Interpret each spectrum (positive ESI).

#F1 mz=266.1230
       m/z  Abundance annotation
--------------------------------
   85.0285         12  C4H5O2+
   86.0601         12  C4H8NO+
   87.0441         14  C4H7O2+
   98.0600         19  C5H8NO+
   98.9753         11
  104.1069         29 C5H14NO+
  116.0706         18 C5H10NO2+
  182.0811         13 C9H12NO3+ (CH8O4 lost)
  191.0387         11
  200.0440         12
  230.1022         24 C10H16NO5+ (2 H2O lost)
  248.1126        100 C10H18NO6+ (H2O lost)
  249.1160         14
  266.1234         16 C10H20NO7+ precursor
Annotation: C10H20NO7+; most likely C10H19NO7 as [M+H]+. No structure assigned. Class: Carboxylic acids and derivatives. (p = 0.94). RT = 0.3 min.
Structure candidates for C10H19NO7 [M+H]+, most likely first: 1-[(3-carboxypropyl)amino]-1-deoxy-fructofuranose, O=C(O)CCCNCC1(O)OC(CO)C(O)C1O 0.30; O=C(O)CCCNCC1(O)OCC(O)C(O)C1O 0.09; O=C(O)CCCNC1C(O)OC(CO)C(O)C1O 0.06; O=C(O)CCCNCC(=O)C(O)C(O)C(O)CO 0.04; O=C(O)CCCNCC1OC(O)(CO)C(O)C1O 0.03; not listed 0.48

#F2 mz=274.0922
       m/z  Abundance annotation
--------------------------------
   70.0654         18   C4H8N+
   84.0445         18  C4H6NO+
   97.0284         74  C5H5O2+
  109.0284         16  C6H5O2+
  113.0233         60  C5H5O3+
  130.0499        100 C5H8NO3+
  142.0499         20 C6H8NO3+
  185.0441         11 C8H9O5+ (C3H7NO2 lost)
  192.0653         19 C10H10NO3+ (CH6O4 lost)
  211.0718         15
  226.0712         17 C10H12NO5+ (CH4O2 lost)
  238.0709         60 C11H12NO5+ (2 H2O lost)
  256.0819         23 C11H14NO6+ (H2O lost)
  256.1294         29
Annotation: The ion is C11H16NO7+. (p = 0.99). RT = 0.4 min.
Structure candidates for C11H17NO8 [M+H-H2O]+, most likely first: N-Fructosyl pyroglutamate, O=C(O)C1CCC(=O)N1CC1(O)OC(CO)C(O)C1O 0.12; O=C(O)C1CCC(=O)N1CC1(O)OCC(O)C(O)C1O 0.07; O=C(CN1C(=O)CCC1C(=O)O)C(O)C(O)C(O)CO 0.04; not listed 0.77

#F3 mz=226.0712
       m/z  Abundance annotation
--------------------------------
   70.0655         12   C4H8N+
   85.0285         16  C4H5O2+
   87.0441         95  C4H7O2+
   96.0443         23  C5H6NO+
   97.0284         14  C5H5O2+
  112.0394         10 C5H6NO2+
  121.0647         10   C8H9O+
  140.0342        100 C6H6NO3+ (C4H6O2 lost)
  140.0704         13 C7H10NO2+ (C3H2O3 lost)
  149.0598         15 C9H9O2+ (CH3NO3 lost)
  167.0703         90 C9H11O3+ (CHNO2 lost)
  177.0546         31
  208.1103         47
  226.0715         60 C10H12NO5+ precursor
Annotation: Best ion formula, uncertain: C10H12NO5+. (p = 0.63). RT = 0.4 min

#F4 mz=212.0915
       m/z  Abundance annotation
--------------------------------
   87.0441        100  C4H7O2+
   88.0474          5
   97.0284          5  C5H5O2+
   98.0600          5  C5H8NO+
  108.0444         56  C6H6NO+
  109.0477          4
  124.0756          6 C7H10NO+ (C3H4O3 lost)
  126.0549         40 C6H8NO2+ (C4H6O2 lost)
  136.0392         10 C7H6NO2+ (C3H8O2 lost)
  166.0860          7 C9H12NO2+ (CH2O2 lost)
  166.0977          4
  194.0810         85 C10H12NO3+ (H2O lost)
  195.0852         10
  212.0909         99 C10H14NO4+ precursor
Annotation: The ion is C10H14NO4+. (p = 0.99). RT = 0.4 min.
Structure candidates for C10H13NO4 [M+H]+, most likely first: 4-[2-formyl-5-(hydroxymethyl)pyrrol-1-yl]butanoic acid, O=Cc1ccc(CO)n1CCCC(=O)O 0.15; 4-[5-hydroxy-2-(hydroxymethyl)pyridin-1-ium-1-yl]butanoate, O=C([O-])CCC[n+]1cc(O)ccc1CO 0.08; 4-(3-hydroxy-2-methyl-4-oxo-1-pyridinyl)butanoic acid, Cc1c(O)c(=O)ccn1CCCC(=O)O 0.03; not listed 0.74

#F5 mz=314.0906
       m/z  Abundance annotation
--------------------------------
   85.0285          5
   89.0597         18
   97.0284         60  C5H5O2+
   98.0319          3
  117.0546          6
  135.0651          8
  136.0618        100  C5H6N5+
  137.0665          5
  143.0160          4 C6H7O2S+
  153.0183         22
  164.0568          5 C6H6N5O+
  179.0374          3
  296.0793          5
  314.0896         13 C11H16N5O4S+ precursor
Annotation: Level 3: C11H15N5O4S | [M+H]+ | 5'-Deoxy-5'-(methylsulfinyl)adenosine or isomer | CS(=O)CC1OC(n2cnc3c(N)ncnc32)C(O)C1O. Compound class: Nucleosides, nucleotides, and analogues > 5'-deoxyribonucleosides. RT = 0.4 min

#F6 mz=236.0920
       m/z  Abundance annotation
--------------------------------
   81.0337          1
   87.0441         45  C4H7O2+
   88.0476          2
   97.0285          2
   99.0441          1
  122.0600          9  C7H8NO+
  127.0393          1
  132.0444          4  C8H6NO+
  132.9876          2
  141.0547          2
  149.0709          2
  150.0550         52 C8H8NO2+ (C4H6O2 lost)
  151.0584          5
  236.0917        100 C12H14NO4+ precursor
Annotation: The ion is C12H14NO4+. (p = 1.00). RT = 0.4 min

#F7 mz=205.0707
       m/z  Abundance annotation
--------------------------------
   56.9653         17
   69.0339         58   C4H5O+
   73.0287        100  C3H5O2+
   81.0338         23   C5H5O+
   85.0285         44  C4H5O2+
   87.0442         36  C4H7O2+
   97.0285         99  C5H5O2+
   99.0441         23  C5H7O2+
  109.0285         44 C6H5O2+ (C2H8O4 lost)
  111.0441         33 C6H7O2+ (C2H6O4 lost)
  115.0390         75 C5H7O3+ (C3H6O3 lost)
  119.0604         16
  127.0390         28 C6H7O3+ (C2H6O3 lost)
  143.0340         82 C6H7O4+ (C2H6O2 lost)
Annotation: The ion is C8H13O6+. (p = 1.00). RT = 0.4 min

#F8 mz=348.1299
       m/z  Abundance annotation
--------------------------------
   85.0285         33  C4H5O2+
   97.0283         12  C5H5O2+
  123.0440        100  C7H7O2+
  124.0474          8
  127.0392          9  C6H7O3+
  136.0618         27
  145.0493          9  C6H9O4+
  151.0390         94  C8H7O3+
  167.0703         12 C9H11O3+
  169.0494         78  C8H9O4+
  170.0532          9
  171.0763         19
  185.0921          9
  217.0819         10
Annotation: C14H22NO9+; most likely C14H18O9 as [M+NH4]+. No structure assigned. Class: Organooxygen compounds. (p = 0.96). RT = 0.4 min.
Structure candidates for C14H18O9 [M+NH4]+, most likely first: O=C(O)Cc1ccc(O)cc1OC1OC(CO)C(O)C(O)C1O 0.21; Phenylacetic acid + 2O, O-Hex, O=C(O)Cc1cc(O)ccc1OC1OC(CO)C(O)C(O)C1O 0.04; not listed 0.75

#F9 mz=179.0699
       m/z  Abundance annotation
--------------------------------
   58.0656         12
   85.0285         12 C4H5O2+ (C6H6O lost)
   85.0649          5
   91.0542         18 C7H7+ (C3H4O3 lost)
   96.0444          4
  119.0492         76 C8H7O+ (C2H4O2 lost)
  120.0526          8
  121.0648          5 C8H9O+ (C2H2O2 lost)
  127.0390          8 C6H7O3+ (C4H4 lost)
  137.0598          6
  145.0494          4
  147.0441        100 C9H7O2+ (CH4O lost)
  148.0476         12
  179.0699         16 C10H11O3+ precursor
Annotation: The ion is C10H11O3+. (p = 1.00). RT = 0.5 min

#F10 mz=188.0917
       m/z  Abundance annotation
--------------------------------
   56.9653         18
   84.0445         72  C4H6NO+
   85.0286          9  C4H5O2+
   86.0601         16  C4H8NO+
   87.0441         32  C4H7O2+
   95.0493          9 C6H7O+ (C2H7NO3 lost)
   98.0600         11 C5H8NO+ (C3H6O3 lost)
  124.0757        100 C7H10NO+ (CH2O2 + H2O lost)
  125.0790          9
  142.0863         15 C7H12NO2+ (CH2O2 lost)
  152.0706         48 C8H10NO2+ (2 H2O lost)
  170.0812         95 C8H12NO3+ (H2O lost)
  171.0845          9
  188.0926          9 C8H14NO4+ precursor
Annotation: C8H14NO4+; most likely C8H13NO4 as [M+H]+. No structure assigned. (p = 0.84). RT = 0.5 min

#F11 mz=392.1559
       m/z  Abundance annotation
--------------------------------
   85.0286         17  C4H5O2+
   97.0284          7  C5H5O2+
  125.0057          5
  127.0389          4  C6H7O3+
  140.0679          8
  141.0004          5
  145.0498          7  C6H9O4+
  149.0234         33  C8H5O3+
  149.0597         29  C9H9O2+
  153.0546         48  C8H9O3+
  167.0705         16 C9H11O3+
  195.0651        100 C10H11O4+
  196.0684         11
  231.0322          9
Annotation: C16H26NO10+; most likely C16H22O10 as [M+NH4]+. No structure assigned. (p = 0.95). RT = 0.5 min

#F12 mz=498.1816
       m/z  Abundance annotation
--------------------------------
   85.0285         24  C4H5O2+
   97.0286          8  C5H5O2+
  125.0233         25  C6H5O3+
  127.0387          7  C6H7O3+
  145.0495         10  C6H9O4+
  153.0183          6  C7H5O4+
  157.0497        100  C7H9O4+
  158.0530          9
  167.0710          4 C9H11O3+
  209.0803          4 C11H13O4+
  219.0188          5
  227.0918          4
  237.0286          6
  325.0902          8
Annotation: C19H32NO14+; most likely C19H28O14 as [M+NH4]+. No structure assigned. (p = 0.97). RT = 0.5 min.
Structure candidates for C19H28O14 [M+NH4]+, most likely first: COc1cc(OC2OC(COC3OC(CO)C(O)C(O)C3O)C(O)C(O)C2O)cc(O)c1O (in silico) 0.09; COc1c(O)cc(OC2OC(COC3OC(CO)C(O)C(O)C3O)C(O)C(O)C2O)cc1O (in silico) 0.04; not listed 0.87

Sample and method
Sample origin: Mus musculus
Acquired on: Q Exactive
Study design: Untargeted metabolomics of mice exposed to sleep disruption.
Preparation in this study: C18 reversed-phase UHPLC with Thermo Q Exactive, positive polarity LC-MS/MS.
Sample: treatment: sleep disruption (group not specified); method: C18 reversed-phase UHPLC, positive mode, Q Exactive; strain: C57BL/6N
Title: ONR MouseStudy
Repository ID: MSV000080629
